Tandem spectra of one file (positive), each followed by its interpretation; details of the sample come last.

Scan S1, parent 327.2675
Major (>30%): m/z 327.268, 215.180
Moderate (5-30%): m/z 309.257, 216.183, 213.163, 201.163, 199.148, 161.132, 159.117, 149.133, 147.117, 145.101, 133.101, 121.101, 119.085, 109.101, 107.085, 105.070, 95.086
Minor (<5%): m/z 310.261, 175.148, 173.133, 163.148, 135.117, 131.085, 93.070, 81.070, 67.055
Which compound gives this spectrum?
Composition C23H35O+; not identified further. Likely class: Steroids and steroid derivatives. Eluted at 312 s.
Peaks: 327.268 C23H35O+ (precursor); 309.257 C23H33+; 215.180 C16H23+; 213.163 C16H21+; 201.163 C15H21+; 199.148 C15H19+; 161.132 C12H17+; 159.117 C12H15+; 149.133 C11H17+; 147.117 C11H15+; 145.101 C11H13+; 133.101 C10H13+; 121.101 C9H13+; 119.085 C9H11+; 109.101 C8H13+; 107.085 C8H11+; 105.070 C8H9+; 95.086 C7H11+; 93.070 C7H9+

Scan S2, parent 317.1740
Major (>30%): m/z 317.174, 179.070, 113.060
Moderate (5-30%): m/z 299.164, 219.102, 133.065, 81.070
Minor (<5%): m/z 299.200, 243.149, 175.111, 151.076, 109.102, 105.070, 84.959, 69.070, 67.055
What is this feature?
Likely formula C19H24O4 ([M+H]+, ion C19H25O4+). Eluted at 319 s.
Peaks: 317.174 C19H25O4+ (precursor); 299.164 C19H23O3+; 219.102 C13H15O3+; 179.070 C10H11O3+; 175.111 C12H15O+; 133.065 C9H9O+; 113.060 C6H9O2+; 109.102 C8H13+; 105.070 C8H9+; 81.070 C6H9+; 69.070 C5H9+

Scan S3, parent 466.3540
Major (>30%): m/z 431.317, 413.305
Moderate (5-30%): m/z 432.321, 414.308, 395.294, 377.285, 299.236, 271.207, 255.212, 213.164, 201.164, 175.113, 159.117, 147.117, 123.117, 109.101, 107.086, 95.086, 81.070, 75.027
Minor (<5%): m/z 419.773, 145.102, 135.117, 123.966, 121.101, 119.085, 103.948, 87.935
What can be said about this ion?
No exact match. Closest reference: ChenoDeoxyCholic acid, CC(CCC(=O)O)C1CCC2C3C(O)CC4CC(O)CCC4(C)C3CCC12C ([M+NH4]+ 410.3265), shifted by +56.0262 (+C3H4O). Formula C27H44O5, [M+NH4]+. Treat the relationship as a lead only. Eluted at 322 s.
Peaks: 431.317 C27H43O4+; 413.305 C27H41O3+; 395.294 C27H39O2+; 377.285 C27H37O+; 201.164 C15H21+; 159.117 C12H15+; 147.117 C11H15+; 145.102 C11H13+; 135.117 C10H15+; 123.117 C9H15+; 121.101 C9H13+; 119.085 C9H11+; 109.101 C8H13+; 107.086 C8H11+; 95.086 C7H11+; 81.070 C6H9+

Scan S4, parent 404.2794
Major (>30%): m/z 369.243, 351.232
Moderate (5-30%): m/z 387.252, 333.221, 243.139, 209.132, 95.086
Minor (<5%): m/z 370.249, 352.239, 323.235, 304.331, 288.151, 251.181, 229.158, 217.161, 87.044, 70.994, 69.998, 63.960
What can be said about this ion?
Composition C24H38NO4+; not identified further. Likely class: Steroids and steroid derivatives. Eluted at 328 s.
Peaks: 387.252 C24H35O4+; 369.243 C24H33O3+; 351.232 C24H31O2+; 333.221 C24H29O+; 209.132 C16H17+; 95.086 C7H11+

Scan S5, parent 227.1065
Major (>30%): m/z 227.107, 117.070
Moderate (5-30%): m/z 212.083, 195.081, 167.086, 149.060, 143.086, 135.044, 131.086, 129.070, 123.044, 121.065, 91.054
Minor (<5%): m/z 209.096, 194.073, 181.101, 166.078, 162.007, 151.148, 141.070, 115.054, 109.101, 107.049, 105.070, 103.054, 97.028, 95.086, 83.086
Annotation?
Composition C15H15O2+; not identified further. Eluted at 330 s.
Peaks: 227.107 C15H15O2+ (precursor); 212.083 C14H12O2+•; 209.096 C15H13O+; 195.081 C14H11O+; 194.073 C14H10O+•; 181.101 C14H13+; 167.086 C13H11+; 149.060 C9H9O2+; 143.086 C11H11+; 141.070 C11H9+; 135.044 C8H7O2+; 131.086 C10H11+; 129.070 C10H9+; 123.044 C7H7O2+; 121.065 C8H9O+; 117.070 C9H9+; 115.054 C9H7+; 107.049 C7H7O+; 105.070 C8H9+; 103.054 C8H7+; 97.028 C5H5O2+; 95.086 C7H11+; 91.054 C7H7+

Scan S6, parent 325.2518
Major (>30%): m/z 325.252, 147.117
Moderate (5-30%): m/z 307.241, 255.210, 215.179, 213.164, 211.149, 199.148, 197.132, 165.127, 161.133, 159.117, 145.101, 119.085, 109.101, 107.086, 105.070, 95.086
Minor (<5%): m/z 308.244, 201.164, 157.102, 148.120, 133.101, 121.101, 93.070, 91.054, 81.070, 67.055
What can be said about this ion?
Composition C23H33O+; not identified further. Eluted at 330 s.
Peaks: 325.252 C23H33O+ (precursor); 307.241 C23H31+; 255.210 C19H27+; 215.179 C16H23+; 213.164 C16H21+; 211.149 C16H19+; 201.164 C15H21+; 199.148 C15H19+; 197.132 C15H17+; 165.127 C11H17O+; 161.133 C12H17+; 159.117 C12H15+; 157.102 C12H13+; 147.117 C11H15+; 145.101 C11H13+; 133.101 C10H13+; 121.101 C9H13+; 119.085 C9H11+; 109.101 C8H13+; 107.086 C8H11+; 105.070 C8H9+; 95.086 C7H11+; 93.070 C7H9+; 81.070 C6H9+

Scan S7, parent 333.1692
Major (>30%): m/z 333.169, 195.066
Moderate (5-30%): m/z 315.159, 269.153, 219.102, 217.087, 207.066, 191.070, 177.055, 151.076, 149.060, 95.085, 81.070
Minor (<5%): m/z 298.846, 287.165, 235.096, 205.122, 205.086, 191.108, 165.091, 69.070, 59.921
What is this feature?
Composition C19H25O5+; not identified further. Eluted at 335 s.
Ranked candidates for C19H24O5 [M+H]+: COc1cc(O)c2c(c1)CCCCCC(=O)C=CCC(C)OC2=O, p=0.15; Neocosmosin A, COc1cc(O)c2c(c1)CC(=O)CCCCC=CCC(C)OC2=O, p=0.12; COc1cc2c(c(OC)c1)C(=O)OC(C)CCC(=O)CCCC=C2, p=0.07; not listed, p=0.66
Peaks: 333.169 C19H25O5+ (precursor); 315.159 C19H23O4+; 287.165 C18H23O3+; 269.153 C18H21O2+; 235.096 C13H15O4+; 219.102 C13H15O3+; 217.087 C13H13O3+; 207.066 C11H11O4+; 205.122 C13H17O2+; 205.086 C12H13O3+; 195.066 C10H11O4+; 191.070 C11H11O3+; 177.055 C10H9O3+; 165.091 C10H13O2+; 151.076 C9H11O2+; 149.060 C9H9O2+; 95.085 C7H11+; 81.070 C6H9+; 69.070 C5H9+

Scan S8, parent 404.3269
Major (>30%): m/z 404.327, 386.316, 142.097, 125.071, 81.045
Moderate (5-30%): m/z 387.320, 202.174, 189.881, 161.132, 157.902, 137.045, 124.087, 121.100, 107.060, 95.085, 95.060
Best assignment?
Likely formula C24H41N3O2 ([M+H]+, ion C24H42N3O2+). Likely class: Fatty Acyls. Eluted at 342 s.
Peaks: 404.327 C24H42N3O2+ (precursor); 386.316 C24H40N3O+; 161.132 C12H17+; 142.097 C6H12N3O+; 125.071 C6H9N2O+; 124.087 C6H10N3+; 121.100 C9H13+; 107.060 C6H7N2+; 95.085 C7H11+; 95.060 C5H7N2+; 81.045 C4H5N2+

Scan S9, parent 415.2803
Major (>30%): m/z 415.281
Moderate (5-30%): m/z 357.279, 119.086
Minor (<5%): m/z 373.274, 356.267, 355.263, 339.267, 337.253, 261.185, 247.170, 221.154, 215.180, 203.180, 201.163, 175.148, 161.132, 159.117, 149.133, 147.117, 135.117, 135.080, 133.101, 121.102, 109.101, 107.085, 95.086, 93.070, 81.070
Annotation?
Composition C24H40NaO4+; not identified further. Likely class: Steroids and steroid derivatives. Eluted at 345 s.
Peaks: 415.281 C24H40NaO4+ (precursor); 373.274 C24H37O3+; 357.279 C24H37O2+; 356.267 C22H37NaO2+•; 355.263 C24H35O2+; 337.253 C24H33O+; 261.185 C17H25O2+; 247.170 C16H23O2+; 221.154 C14H21O2+; 215.180 C16H23+; 203.180 C15H23+; 201.163 C15H21+; 175.148 C13H19+; 161.132 C12H17+; 159.117 C12H15+; 149.133 C11H17+; 147.117 C11H15+; 135.117 C10H15+; 135.080 C9H11O+; 133.101 C10H13+; 121.102 C9H13+; 119.086 C9H11+; 109.101 C8H13+; 107.085 C8H11+; 95.086 C7H11+; 93.070 C7H9+; 81.070 C6H9+

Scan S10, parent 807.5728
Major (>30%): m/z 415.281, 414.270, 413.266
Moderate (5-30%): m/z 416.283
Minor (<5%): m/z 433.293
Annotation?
Composition C48H80NaO8+; not identified further. Likely class: Steroids and steroid derivatives. Eluted at 346 s.
Peaks: 415.281 C24H40NaO4+; 413.266 C24H38NaO4+

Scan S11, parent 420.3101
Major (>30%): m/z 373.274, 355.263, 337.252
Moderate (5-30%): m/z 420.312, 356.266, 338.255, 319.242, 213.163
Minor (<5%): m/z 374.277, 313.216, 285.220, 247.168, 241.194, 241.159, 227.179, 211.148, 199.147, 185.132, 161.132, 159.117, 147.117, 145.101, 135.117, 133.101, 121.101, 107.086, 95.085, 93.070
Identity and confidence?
Composition C25H42NO4+; not identified further. Likely class: Steroids and steroid derivatives. Eluted at 347 s.
Peaks: 420.312 C25H42NO4+ (precursor); 373.274 C24H37O3+; 355.263 C24H35O2+; 337.252 C24H33O+; 319.242 C24H31+; 213.163 C16H21+

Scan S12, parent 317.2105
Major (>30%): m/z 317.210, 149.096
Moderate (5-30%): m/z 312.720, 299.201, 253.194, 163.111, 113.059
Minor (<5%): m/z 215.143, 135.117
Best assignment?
Composition C20H29O3+; not identified further. Eluted at 354 s.
Peaks: 317.210 C20H29O3+ (precursor); 299.201 C20H27O2+; 215.143 C15H19O+; 163.111 C11H15O+; 149.096 C10H13O+; 135.117 C10H15+; 113.059 C6H9O2+

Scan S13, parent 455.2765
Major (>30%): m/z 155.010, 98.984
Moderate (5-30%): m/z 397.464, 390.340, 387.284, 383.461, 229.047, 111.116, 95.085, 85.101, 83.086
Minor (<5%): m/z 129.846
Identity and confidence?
Likely formula C21H43O8P ([M+H]+, ion C21H44O8P+). Eluted at 369 s.
Peaks: 229.047 C6H14O7P+; 155.010 C3H8O5P+; 111.116 C8H15+; 98.984 H4O4P+; 95.085 C7H11+; 85.101 C6H13+; 83.086 C6H11+

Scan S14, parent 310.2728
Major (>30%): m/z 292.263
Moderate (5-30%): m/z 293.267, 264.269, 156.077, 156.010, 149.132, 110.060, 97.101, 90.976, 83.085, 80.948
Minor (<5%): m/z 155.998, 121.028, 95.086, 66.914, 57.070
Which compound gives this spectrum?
Composition C19H36NO2+; not identified further. Eluted at 418 s.
Peaks: 292.263 C19H34NO+; 264.269 C18H34N+; 149.132 C11H17+; 110.060 C6H8NO+; 97.101 C7H13+; 95.086 C7H11+; 83.085 C6H11+; 57.070 C4H9+

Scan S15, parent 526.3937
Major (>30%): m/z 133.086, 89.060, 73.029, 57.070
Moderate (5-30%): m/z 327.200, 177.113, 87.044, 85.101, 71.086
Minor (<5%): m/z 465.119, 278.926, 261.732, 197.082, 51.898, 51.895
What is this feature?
Likely formula C26H52O9 ([M+NH4]+, ion C26H56NO9+). Likely class: Carboxylic acids and derivatives. Eluted at 431 s.
Ranked candidates for C26H52O9 [M+NH4]+: CCCCCCCCCCCOCCOCCOCCOCCOCCOCCOCCOC=O (in silico), p=0.09; CCCCCCCCCCCC(=O)OCCOCCOCCOCCOCCOCCOCCO, p=0.06; not listed, p=0.85
Peaks: 327.200 C14H31O8+; 177.113 C8H17O4+; 133.086 C6H13O3+; 89.060 C4H9O2+; 87.044 C4H7O2+; 85.101 C6H13+; 73.029 C3H5O2+; 71.086 C5H11+; 57.070 C4H9+

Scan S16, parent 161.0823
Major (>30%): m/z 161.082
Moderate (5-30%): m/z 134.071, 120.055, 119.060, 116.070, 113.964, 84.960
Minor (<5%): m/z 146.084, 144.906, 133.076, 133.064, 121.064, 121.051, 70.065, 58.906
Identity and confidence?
Composition C8H9N4+; not identified further. Eluted at 435 s.
Peaks: 161.082 C8H9N4+ (precursor); 134.071 C7H8N3+; 133.064 C7H7N3+•; 121.064 C6H7N3+•; 121.051 C5H5N4+; 120.055 C6H6N3+; 119.060 C7H7N2+

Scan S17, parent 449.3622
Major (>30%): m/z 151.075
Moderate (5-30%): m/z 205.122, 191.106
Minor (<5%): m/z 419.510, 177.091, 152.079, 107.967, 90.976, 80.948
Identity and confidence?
Likely formula C28H48O4 ([M+H]+, ion C28H49O4+). Likely class: Prenol lipids. Eluted at 441 s.
Peaks: 205.122 C13H17O2+; 191.106 C12H15O2+; 151.075 C9H11O2+

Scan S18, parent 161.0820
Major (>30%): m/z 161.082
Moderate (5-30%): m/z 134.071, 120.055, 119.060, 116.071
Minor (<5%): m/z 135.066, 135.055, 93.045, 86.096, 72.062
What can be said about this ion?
Composition C8H9N4+; not identified further. Eluted at 459 s.
Peaks: 161.082 C8H9N4+ (precursor); 135.066 C6H7N4+; 134.071 C7H8N3+; 120.055 C6H6N3+; 119.060 C7H7N2+; 93.045 C5H5N2+

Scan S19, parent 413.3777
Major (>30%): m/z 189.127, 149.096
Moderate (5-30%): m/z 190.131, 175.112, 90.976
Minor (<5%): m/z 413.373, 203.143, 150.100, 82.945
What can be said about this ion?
Composition C29H49O+; not identified further. Likely class: Prenol lipids. Eluted at 462 s.
Peaks: 189.127 C13H17O+; 175.112 C12H15O+; 149.096 C10H13O+

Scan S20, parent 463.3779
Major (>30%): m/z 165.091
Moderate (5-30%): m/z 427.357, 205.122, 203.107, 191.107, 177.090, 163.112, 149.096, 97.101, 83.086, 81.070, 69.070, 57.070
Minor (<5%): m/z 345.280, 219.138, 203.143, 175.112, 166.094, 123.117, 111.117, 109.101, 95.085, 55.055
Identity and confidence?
Composition C29H51O4+; not identified further. Likely class: Prenol lipids. Eluted at 479 s.
Peaks: 427.357 C29H47O2+; 219.138 C14H19O2+; 205.122 C13H17O2+; 203.107 C13H15O2+; 191.107 C12H15O2+; 177.090 C11H13O2+; 165.091 C10H13O2+; 163.112 C11H15O+; 149.096 C10H13O+; 97.101 C7H13+; 95.085 C7H11+; 83.086 C6H11+; 81.070 C6H9+; 69.070 C5H9+; 57.070 C4H9+; 55.055 C4H7+

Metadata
Sample origin: Mus musculus
Instrument: Q Exactive
Preparation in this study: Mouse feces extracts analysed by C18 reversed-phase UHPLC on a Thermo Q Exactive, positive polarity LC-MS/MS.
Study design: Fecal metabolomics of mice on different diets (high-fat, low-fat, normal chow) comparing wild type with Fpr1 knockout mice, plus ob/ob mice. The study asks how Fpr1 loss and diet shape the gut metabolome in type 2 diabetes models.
Material: feces
Medium: low-fat diet
Genotype: Fpr1 knockout
Project: SEED - Fpr1
Accession: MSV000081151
